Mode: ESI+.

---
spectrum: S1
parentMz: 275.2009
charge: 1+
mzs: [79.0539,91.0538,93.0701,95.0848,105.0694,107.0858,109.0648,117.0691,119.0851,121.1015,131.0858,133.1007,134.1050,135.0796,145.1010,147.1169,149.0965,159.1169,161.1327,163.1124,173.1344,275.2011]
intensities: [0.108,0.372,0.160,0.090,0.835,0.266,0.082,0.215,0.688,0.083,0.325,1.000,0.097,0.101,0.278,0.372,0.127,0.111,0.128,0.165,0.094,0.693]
Composition C18H27O2+; not identified further. Likely class: Fatty Acyls. tR 299 s.
Annotated peaks: 79.0539: C6H7+; 91.0538: C7H7+; 93.0701: C7H9+; 95.0848: C7H11+; 105.0694: C8H9+; 107.0858: C8H11+; 109.0648: C7H9O+; 117.0691: C9H9+; 119.0851: C9H11+; 121.1015: C9H13+; 131.0858: C10H11+; 133.1007: C10H13+; 135.0796: C9H11O+; 145.1010: C11H13+; 147.1169: C11H15+; 149.0965: C10H13O+; 159.1169: C12H15+; 161.1327: C12H17+; 163.1124: C11H15O+; 275.2011: C18H27O2+ precursor

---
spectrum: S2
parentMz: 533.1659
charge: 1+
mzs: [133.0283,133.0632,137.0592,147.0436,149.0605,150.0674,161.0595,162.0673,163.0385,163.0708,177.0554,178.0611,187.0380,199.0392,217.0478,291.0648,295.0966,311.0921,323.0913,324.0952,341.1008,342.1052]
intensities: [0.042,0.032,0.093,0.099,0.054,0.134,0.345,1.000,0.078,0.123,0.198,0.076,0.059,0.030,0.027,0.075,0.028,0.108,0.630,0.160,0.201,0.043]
Ion C26H29O12+, likely [M+H]+ of C26H28O12; structure open. tR 260 s.
Annotated peaks: 133.0283: C8H5O2+; 137.0592: C8H9O2+; 147.0436: C9H7O2+; 149.0605: C9H9O2+; 150.0674: C9H10O2+•; 161.0595: C10H9O2+; 162.0673: C10H10O2+•; 163.0385: C9H7O3+; 177.0554: C10H9O3+; 187.0380: C11H7O3+; 291.0648: C18H11O4+; 311.0921: C18H15O5+; 323.0913: C19H15O5+; 341.1008: C19H17O6+

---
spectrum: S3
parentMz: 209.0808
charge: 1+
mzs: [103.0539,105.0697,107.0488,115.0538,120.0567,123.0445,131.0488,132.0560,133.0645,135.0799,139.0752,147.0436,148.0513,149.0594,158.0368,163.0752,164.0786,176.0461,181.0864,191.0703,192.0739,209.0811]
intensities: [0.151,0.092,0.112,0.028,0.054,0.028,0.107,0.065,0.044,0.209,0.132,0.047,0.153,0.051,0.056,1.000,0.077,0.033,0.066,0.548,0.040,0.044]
Ion C11H13O4+, likely [M+H]+ of C11H12O4; structure open. Likely class: Benzopyrans. tR 319 s.
Possible structures for C11H12O4 [M+H]+ (probability): 0.06 6-Methoxymellein, COc1cc(O)c2c(c1)CC(C)OC2=O; 0.04 8-hydroxy-6-methoxy-5-methyl-3,4-dihydroisochromen-1-one, COc1cc(O)c2c(c1C)CCOC2=O; 0.90 something else
Annotated peaks: 103.0539: C8H7+; 105.0697: C8H9+; 107.0488: C7H7O+; 131.0488: C9H7O+ loss of C2H6O3; 133.0645: C9H9O+ loss of C2H4O3; 135.0799: C9H11O+ loss of C2H2O3; 139.0752: C8H11O2+ loss of C3H2O2; 147.0436: C9H7O2+ loss of C2H6O2; 148.0513: C9H8O2+•; 149.0594: C9H9O2+ loss of C2H4O2; 163.0752: C10H11O2+ loss of CH2O2; 181.0864: C10H13O3+ loss of CO; 191.0703: C11H11O3+ loss of H2O; 209.0811: C11H13O4+ precursor

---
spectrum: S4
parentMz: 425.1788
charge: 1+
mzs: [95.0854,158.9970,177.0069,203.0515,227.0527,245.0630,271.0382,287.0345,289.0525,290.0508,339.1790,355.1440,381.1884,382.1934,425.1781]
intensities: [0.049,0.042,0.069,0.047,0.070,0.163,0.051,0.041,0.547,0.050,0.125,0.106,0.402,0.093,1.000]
Ion C19H30NaO9+, likely [M+Na]+ of C19H30O9; structure open. tR 306 s.
Possible structures for C19H30O9 [M+Na]+ (probability): 0.40 C=CC(C)(CCC=C(C)C)OC1OC(COC(=O)CC(=O)O)C(O)C(O)C1O; 0.19 CC(C)=CCCC(C)=CCOC1OC(COC(=O)CC(=O)O)C(O)C(O)C1O; 0.41 something else
Annotated peaks: 95.0854: C7H11+; 203.0515: C6H12NaO6+; 227.0527: C8H12NaO6+; 245.0630: C8H14NaO7+; 289.0525: C9H14NaO9+; 381.1884: C18H30NaO7+ loss of CO2; 425.1781: C19H30NaO9+ precursor

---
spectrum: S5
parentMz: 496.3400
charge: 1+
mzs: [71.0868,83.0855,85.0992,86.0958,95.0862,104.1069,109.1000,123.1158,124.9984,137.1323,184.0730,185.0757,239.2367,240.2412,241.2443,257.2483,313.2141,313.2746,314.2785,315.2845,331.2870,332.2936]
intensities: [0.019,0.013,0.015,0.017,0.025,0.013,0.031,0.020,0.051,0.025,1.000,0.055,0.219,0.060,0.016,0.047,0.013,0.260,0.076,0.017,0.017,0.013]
Composition C24H51NO7P+; not identified further. Likely class: Glycerophospholipids. tR 416 s.
Annotated peaks: 184.0730: C5H15NO4P+; 239.2367: C16H31O+; 257.2483: C16H33O2+; 313.2746: C19H37O3+

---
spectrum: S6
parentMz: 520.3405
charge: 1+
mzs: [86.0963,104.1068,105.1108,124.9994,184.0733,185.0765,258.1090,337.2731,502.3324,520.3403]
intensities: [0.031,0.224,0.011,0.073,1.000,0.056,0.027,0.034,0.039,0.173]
Lipid: LPC 18:2 (C26H50NO7P, [M+H]+). tR 411 s.
Annotated peaks: 104.1068: C5H14NO+; 124.9994: C2H6O4P+; 184.0733: C5H15NO4P+; 520.3403: C26H51NO7P+ precursor

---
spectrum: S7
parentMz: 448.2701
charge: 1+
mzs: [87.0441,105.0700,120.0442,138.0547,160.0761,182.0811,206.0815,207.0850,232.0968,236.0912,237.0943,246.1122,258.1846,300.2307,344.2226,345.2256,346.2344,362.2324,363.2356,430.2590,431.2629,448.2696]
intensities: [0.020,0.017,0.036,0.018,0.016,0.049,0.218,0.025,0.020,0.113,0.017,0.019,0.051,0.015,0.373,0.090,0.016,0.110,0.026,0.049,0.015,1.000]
Tentative composition C25H38NO6+. tR 326 s.
Annotated peaks: 87.0441: C4H7O2+; 105.0700: C8H9+; 120.0442: C7H6NO+; 138.0547: C7H8NO2+; 160.0761: C10H10NO+; 182.0811: C9H12NO3+; 206.0815: C11H12NO3+; 232.0968: C13H14NO3+; 236.0912: C12H14NO4+; 246.1122: C14H16NO3+; 258.1846: C17H24NO+; 344.2226: C21H30NO3+; 362.2324: C21H32NO4+ loss of C4H6O2; 430.2590: C25H36NO5+ loss of H2O; 448.2696: C25H38NO6+ precursor

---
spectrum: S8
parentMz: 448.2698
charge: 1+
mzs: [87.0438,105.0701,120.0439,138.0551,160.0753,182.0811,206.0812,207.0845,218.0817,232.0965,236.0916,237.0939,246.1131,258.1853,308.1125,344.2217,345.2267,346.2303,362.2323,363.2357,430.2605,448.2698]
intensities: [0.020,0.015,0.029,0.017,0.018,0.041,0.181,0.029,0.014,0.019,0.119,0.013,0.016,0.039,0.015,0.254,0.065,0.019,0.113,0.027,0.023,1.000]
Tentative composition C25H38NO6+. tR 329 s.
Annotated peaks: 87.0438: C4H7O2+; 105.0701: C8H9+; 120.0439: C7H6NO+; 138.0551: C7H8NO2+; 160.0753: C10H10NO+; 182.0811: C9H12NO3+; 206.0812: C11H12NO3+; 218.0817: C12H12NO3+; 232.0965: C13H14NO3+; 236.0916: C12H14NO4+; 246.1131: C14H16NO3+; 258.1853: C17H24NO+; 308.1125: C15H18NO6+; 344.2217: C21H30NO3+; 362.2323: C21H32NO4+ loss of C4H6O2; 448.2698: C25H38NO6+ precursor

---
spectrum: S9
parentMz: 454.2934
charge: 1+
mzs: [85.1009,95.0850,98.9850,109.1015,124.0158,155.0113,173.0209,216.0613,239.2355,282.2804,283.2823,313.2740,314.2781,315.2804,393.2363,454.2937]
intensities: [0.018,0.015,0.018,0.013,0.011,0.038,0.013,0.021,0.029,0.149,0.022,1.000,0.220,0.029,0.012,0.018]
lysophosphatidylethanolamine; LPE 16:0; C21H44NO7P; [M+H]+. tR 417 s.
Annotated peaks: 313.2740: C19H37O3+; 454.2937: C21H45NO7P+ precursor

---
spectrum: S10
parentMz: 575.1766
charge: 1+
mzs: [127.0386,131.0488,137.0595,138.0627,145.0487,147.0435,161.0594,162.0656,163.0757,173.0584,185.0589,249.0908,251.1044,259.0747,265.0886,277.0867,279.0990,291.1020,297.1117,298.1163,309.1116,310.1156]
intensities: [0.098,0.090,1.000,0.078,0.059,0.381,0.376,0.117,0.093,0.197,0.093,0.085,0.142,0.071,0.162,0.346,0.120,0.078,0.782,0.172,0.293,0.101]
Composition C28H31O13+; not identified further. tR 214 s.
Annotated peaks: 127.0386: C6H7O3+; 131.0488: C9H7O+; 137.0595: C8H9O2+; 145.0487: C6H9O4+; 147.0435: C9H7O2+; 161.0594: C10H9O2+; 163.0757: C10H11O2+; 185.0589: C12H9O2+; 249.0908: C17H13O2+; 259.0747: C18H11O2+; 277.0867: C18H13O3+; 291.1020: C19H15O3+; 297.1117: C18H17O4+; 309.1116: C19H17O4+

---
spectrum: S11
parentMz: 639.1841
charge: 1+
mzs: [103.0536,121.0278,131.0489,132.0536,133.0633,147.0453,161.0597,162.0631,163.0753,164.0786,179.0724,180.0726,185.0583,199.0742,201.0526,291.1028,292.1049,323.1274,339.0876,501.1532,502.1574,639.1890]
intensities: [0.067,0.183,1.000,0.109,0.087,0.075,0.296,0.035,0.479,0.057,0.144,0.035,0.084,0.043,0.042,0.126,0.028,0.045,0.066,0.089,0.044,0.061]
Ion C34H32NaO11+, likely [M+Na]+ of C34H32O11; structure open. Likely class: Furanoid lignans. tR 352 s.
Possible structures for C34H32O11 [M+Na]+ (probability): 0.16 COc1cc(C(O)C(COC(=O)c2ccc(O)cc2)Oc2ccc(C=CCOC(=O)c3ccc(O)cc3)cc2OC)ccc1O (in silico); 0.08 COc1ccc(C(O)C(COC(=O)c2ccc(O)cc2)Oc2ccc(C=CCOC(=O)c3ccc(O)cc3)cc2OC)cc1O (in silico); 0.76 something else
Annotated peaks: 103.0536: C8H7+; 121.0278: C7H5O2+; 131.0489: C9H7O+; 161.0597: C10H9O2+; 163.0753: C10H11O2+; 199.0742: C13H11O2+; 201.0526: C10H10NaO3+; 323.1274: C20H19O4+; 339.0876: C19H15O6+; 639.1890: C34H32NaO11+ precursor

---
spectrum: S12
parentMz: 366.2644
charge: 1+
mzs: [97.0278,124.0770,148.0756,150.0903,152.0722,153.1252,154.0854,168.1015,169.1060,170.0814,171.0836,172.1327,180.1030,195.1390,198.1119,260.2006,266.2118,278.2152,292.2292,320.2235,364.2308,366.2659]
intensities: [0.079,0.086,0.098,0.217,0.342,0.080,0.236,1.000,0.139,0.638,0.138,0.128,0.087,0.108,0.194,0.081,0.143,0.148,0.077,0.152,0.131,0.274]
Composition C21H36NO4+; not identified further. tR 445 s.
Annotated peaks: 97.0278: C5H5O2+; 148.0756: C9H10NO+; 150.0903: C9H12NO+; 154.0854: C8H12NO2+; 168.1015: C9H14NO2+; 170.0814: C8H12NO3+; 172.1327: C9H18NO2+; 198.1119: C10H16NO3+; 260.2006: C17H26NO+; 266.2118: C16H28NO2+; 366.2659: C21H36NO4+ precursor

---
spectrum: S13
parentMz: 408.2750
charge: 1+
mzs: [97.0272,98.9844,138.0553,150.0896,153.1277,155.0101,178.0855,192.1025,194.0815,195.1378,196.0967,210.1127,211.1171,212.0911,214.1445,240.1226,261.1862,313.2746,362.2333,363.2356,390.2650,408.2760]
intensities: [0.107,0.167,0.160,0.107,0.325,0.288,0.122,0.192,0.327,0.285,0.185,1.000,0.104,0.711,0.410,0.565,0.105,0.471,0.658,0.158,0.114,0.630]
Tentative composition C23H38NO5+. tR 450 s.
Annotated peaks: 138.0553: C7H8NO2+; 153.1277: C10H17O+; 178.0855: C10H12NO2+; 192.1025: C11H14NO2+; 194.0815: C10H12NO3+; 195.1378: C12H19O2+; 196.0967: C10H14NO3+; 210.1127: C11H16NO3+; 212.0911: C10H14NO4+; 214.1445: C11H20NO3+; 240.1226: C12H18NO4+; 362.2333: C21H32NO4+ loss of C2H6O; 390.2650: C23H36NO4+ loss of H2O; 408.2760: C23H38NO5+ precursor

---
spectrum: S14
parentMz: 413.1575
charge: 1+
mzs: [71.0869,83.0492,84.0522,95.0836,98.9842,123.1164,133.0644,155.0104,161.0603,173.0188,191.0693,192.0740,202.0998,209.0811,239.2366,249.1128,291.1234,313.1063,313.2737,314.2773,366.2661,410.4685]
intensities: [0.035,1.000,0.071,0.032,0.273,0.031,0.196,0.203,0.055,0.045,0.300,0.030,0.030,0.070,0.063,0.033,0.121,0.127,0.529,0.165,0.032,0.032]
Ion C21H26NaO7+, likely [M+Na]+ of C21H26O7; structure open. Likely class: Benzodioxoles. tR 452 s.
Possible structures for C21H26O7 [M+Na]+ (probability): 0.51 CC=C(C)C(=O)OC(C)C(OC(=O)C(C)=CC)c1cc(OC)c2c(c1)OCO2; 0.49 something else
Annotated peaks: 83.0492: C5H7O+; 133.0644: C9H9O+; 161.0603: C10H9O2+; 191.0693: C11H11O3+; 209.0811: C11H13O4+; 291.1234: C16H19O5+; 313.1063: C18H17O5+

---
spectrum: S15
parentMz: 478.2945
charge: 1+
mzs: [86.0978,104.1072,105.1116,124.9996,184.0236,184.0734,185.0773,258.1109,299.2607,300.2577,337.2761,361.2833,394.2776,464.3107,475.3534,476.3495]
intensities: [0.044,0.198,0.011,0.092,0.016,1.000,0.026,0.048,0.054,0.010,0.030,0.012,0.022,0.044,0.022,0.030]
lysophosphatidylcholine; LPC 15:2; C23H44NO7P; [M+H]+. tR 403 s.
Annotated peaks: 104.1072: C5H14NO+; 124.9996: C2H6O4P+; 184.0734: C5H15NO4P+; 258.1109: C8H21NO6P+

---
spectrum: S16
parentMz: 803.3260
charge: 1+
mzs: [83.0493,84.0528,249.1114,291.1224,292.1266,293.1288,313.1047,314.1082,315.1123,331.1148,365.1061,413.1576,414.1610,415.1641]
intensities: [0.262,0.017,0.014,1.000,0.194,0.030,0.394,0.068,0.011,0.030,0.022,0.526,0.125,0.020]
Composition C42H52NaO14+; not identified further. Likely class: Benzodioxoles. tR 454 s.
Annotated peaks: 83.0493: C5H7O+; 291.1224: C16H19O5+; 313.1047: C16H18NaO5+

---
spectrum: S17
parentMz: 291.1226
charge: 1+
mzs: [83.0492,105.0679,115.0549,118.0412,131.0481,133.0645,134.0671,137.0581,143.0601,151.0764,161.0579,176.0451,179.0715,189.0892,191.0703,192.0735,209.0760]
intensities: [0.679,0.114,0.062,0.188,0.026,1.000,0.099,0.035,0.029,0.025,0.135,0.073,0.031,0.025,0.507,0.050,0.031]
Composition C16H19O5+; not identified further. Likely class: Benzodioxoles. tR 452 s.
Possible structures for C16H18O5 [M+H]+ (probability): 0.10 CC=C(C)C(=O)OCC=Cc1cc(OC)c2c(c1)OCO2 (in silico); 0.05 CC=C(C)C(=O)OC(=CC)c1cc(OC)c2c(c1)OCO2 (in silico); 0.04 COc1cc(C=CCOC(=O)C=C(C)C)cc2c1OCO2 (in silico); 0.81 something else
Annotated peaks: 83.0492: C5H7O+; 115.0549: C9H7+; 118.0412: C8H6O+•; 133.0645: C9H9O+; 191.0703: C11H11O3+

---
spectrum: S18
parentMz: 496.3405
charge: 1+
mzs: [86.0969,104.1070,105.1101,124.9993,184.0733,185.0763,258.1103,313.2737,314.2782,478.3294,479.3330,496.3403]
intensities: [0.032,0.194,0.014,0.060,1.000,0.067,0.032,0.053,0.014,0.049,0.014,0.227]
Level 3: LPC 16:0 | C24H50NO7P | [M+H]+. tR 420 s.
Annotated peaks: 104.1070: C5H14NO+; 124.9993: C2H6O4P+; 184.0733: C5H15NO4P+; 313.2737: C19H37O3+; 478.3294: C24H49NO6P+ loss of H2O; 496.3403: C24H51NO7P+ precursor

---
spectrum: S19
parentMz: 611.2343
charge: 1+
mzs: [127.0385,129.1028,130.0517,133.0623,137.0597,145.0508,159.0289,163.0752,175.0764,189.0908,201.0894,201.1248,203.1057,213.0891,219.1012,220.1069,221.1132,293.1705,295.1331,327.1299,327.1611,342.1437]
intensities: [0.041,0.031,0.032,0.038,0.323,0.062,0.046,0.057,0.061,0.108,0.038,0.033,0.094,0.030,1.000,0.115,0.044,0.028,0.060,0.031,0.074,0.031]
Ion C29H39O14+, likely [M+H]+ of C29H38O14; structure open. tR 236 s.
Possible structures for C29H38O14 [M+H]+ (probability): 0.17 COc1cc(CC(CO)C(COC2OC(COC(=O)CC(=O)O)C(O)C(O)C2O)Cc2ccc(O)c(OC)c2)ccc1O (in silico); 0.83 something else
Annotated peaks: 127.0385: C6H7O3+; 137.0597: C8H9O2+; 159.0289: C6H7O5+; 163.0752: C10H11O2+; 189.0908: C12H13O2+; 203.1057: C13H15O2+; 219.1012: C13H15O3+; 295.1331: C19H19O3+

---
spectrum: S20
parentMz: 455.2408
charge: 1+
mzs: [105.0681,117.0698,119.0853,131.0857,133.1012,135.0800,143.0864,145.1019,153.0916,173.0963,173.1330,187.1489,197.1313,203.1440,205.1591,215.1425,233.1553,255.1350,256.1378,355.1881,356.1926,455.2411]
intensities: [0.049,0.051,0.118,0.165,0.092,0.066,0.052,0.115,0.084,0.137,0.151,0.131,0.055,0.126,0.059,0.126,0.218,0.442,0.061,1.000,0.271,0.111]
Ion C25H36NaO6+, likely [M+Na]+ of C25H36O6; structure open. Likely class: Prenol lipids. tR 471 s.
Possible structures for C25H36O6 [M+Na]+ (probability): 0.04 CC=C(C)C(=O)OC1CC(OC(=O)C(C)=CC)C2(C)C3C(=O)CC(C)C2C3C1(C)CO; 0.04 CC=C(C)C(=O)OCC1=CC(OC(=O)C(C)=CC)C2(C)C(=O)CC(C(C)C)C2(O)CC1 (in silico); 0.03 CC=C(C)C(=O)OC1CC(C)=CC(OC(=O)C(C)=CC)C2(C)C(=O)CC(O)(C(C)C)C12 (in silico); 0.89 something else
Annotated peaks: 117.0698: C9H9+; 119.0853: C9H11+; 131.0857: C10H11+; 133.1012: C10H13+; 135.0800: C9H11O+; 145.1019: C11H13+; 153.0916: C9H13O2+; 173.0963: C12H13O+; 173.1330: C13H17+; 205.1591: C14H21O+; 215.1425: C15H19O+; 255.1350: C15H20NaO2+; 355.1881: C20H28NaO4+; 455.2411: C25H36NaO6+ precursor

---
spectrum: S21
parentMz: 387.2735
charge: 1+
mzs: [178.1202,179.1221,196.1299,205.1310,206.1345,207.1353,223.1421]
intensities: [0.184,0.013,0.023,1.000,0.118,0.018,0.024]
Composition C20H36N4NaO2+; not identified further. tR 248 s.
Annotated peaks: 178.1202: C9H17NNaO+; 205.1310: C10H18N2NaO+

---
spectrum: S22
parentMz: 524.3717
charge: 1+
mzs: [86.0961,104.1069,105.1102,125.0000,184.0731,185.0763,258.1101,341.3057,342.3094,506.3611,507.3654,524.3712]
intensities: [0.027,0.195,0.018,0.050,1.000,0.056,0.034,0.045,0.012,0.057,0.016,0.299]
Fragments are those of a lysophosphatidylcholine. Mass fits LPC 18:0, C26H54NO7P, as [M+H]+. tR 459 s.
Annotated peaks: 104.1069: C5H14NO+; 125.0000: C2H6O4P+; 184.0731: C5H15NO4P+; 341.3057: C21H41O3+; 506.3611: C26H53NO6P+ loss of H2O; 524.3712: C26H55NO7P+ precursor

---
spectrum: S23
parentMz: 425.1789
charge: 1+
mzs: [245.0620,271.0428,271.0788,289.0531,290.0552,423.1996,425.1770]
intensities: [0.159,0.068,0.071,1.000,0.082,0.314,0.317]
Ion C19H30NaO9+, likely [M+Na]+ of C19H30O9; structure open. tR 288 s.
Possible structures for C19H30O9 [M+Na]+ (probability): 0.30 C=CC(C)(CCC=C(C)C)OC1OC(COC(=O)CC(=O)O)C(O)C(O)C1O; 0.26 CC(C)=CCCC(C)=CCOC1OC(COC(=O)CC(=O)O)C(O)C(O)C1O; 0.44 something else
Annotated peaks: 245.0620: C8H14NaO7+; 271.0428: C9H12NaO8+; 271.0788: C10H16NaO7+; 289.0531: C9H14NaO9+; 425.1770: C19H30NaO9+ precursor

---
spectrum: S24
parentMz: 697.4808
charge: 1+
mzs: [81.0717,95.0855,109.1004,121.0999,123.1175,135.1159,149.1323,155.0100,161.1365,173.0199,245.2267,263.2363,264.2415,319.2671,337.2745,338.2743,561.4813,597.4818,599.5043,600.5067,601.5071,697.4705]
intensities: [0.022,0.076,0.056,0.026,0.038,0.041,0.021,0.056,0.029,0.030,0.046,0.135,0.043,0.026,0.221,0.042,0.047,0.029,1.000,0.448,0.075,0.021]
Ion C39H70O8P+, likely [M+H]+ of C39H69O8P; structure open. Likely class: Glycerophospholipids. tR 475 s.
Annotated peaks: 95.0855: C7H11+; 109.1004: C8H13+; 135.1159: C10H15+; 155.0100: C3H8O5P+; 245.2267: C18H29+; 263.2363: C18H31O+; 337.2745: C21H37O3+; 599.5043: C39H67O4+ loss of H3PO4

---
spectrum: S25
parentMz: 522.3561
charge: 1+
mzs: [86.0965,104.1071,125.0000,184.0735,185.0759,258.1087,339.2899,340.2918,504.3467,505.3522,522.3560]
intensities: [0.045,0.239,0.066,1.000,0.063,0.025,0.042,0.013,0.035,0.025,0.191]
[M+H]+ of LPC 18:1, C26H52NO7P (rule-based lipid annotation). tR 432 s.
Annotated peaks: 86.0965: C5H12N+; 104.1071: C5H14NO+; 125.0000: C2H6O4P+; 184.0735: C5H15NO4P+; 339.2899: C21H39O3+; 522.3560: C26H53NO7P+ precursor

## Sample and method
Source given for the study: food metagenome
Mass spectrometer: maXis
Sample: extract: ethanol; material: Carrot_juice; method: C18 RP-UHPLC, positive mode, maXis Impact
Dataset: GFOP - Food - Plate8 normalLQ
